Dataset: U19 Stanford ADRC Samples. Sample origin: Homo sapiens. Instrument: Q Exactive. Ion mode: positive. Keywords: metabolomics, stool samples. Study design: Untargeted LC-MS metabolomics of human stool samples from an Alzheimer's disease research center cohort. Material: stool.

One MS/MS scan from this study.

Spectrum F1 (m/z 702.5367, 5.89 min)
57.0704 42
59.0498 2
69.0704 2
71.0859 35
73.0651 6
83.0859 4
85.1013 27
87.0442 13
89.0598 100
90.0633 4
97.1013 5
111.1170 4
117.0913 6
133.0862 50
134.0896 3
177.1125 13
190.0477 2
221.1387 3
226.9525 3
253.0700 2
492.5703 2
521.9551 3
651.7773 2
Likely formula C35H72O12 ([M+NH4]+, ion C35H76NO12+). Likely class: Organooxygen compounds.
Ranked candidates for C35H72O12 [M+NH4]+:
- CCCCCCCCCCCCCOCCOCCOCCOCCOCCOCCOCCOCCOCCOCCOCCO (0.30)
- CC(C)CCCCCCCCCCOCCOCCOCCOCCOCCOCCOCCOCCOCCOCCOCCO (0.08)
- something else (0.62)
Peak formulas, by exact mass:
- 57.0704 C4H9+
- 71.0859 C5H11+
- 73.0651 C4H9O+
- 83.0859 C6H11+
- 85.1013 C6H13+
- 87.0442 C4H7O2+
- 89.0598 C4H9O2+
- 97.1013 C7H13+
- 111.1170 C8H15+
- 117.0913 C6H13O2+
- 133.0862 C6H13O3+
- 177.1125 C8H17O4+
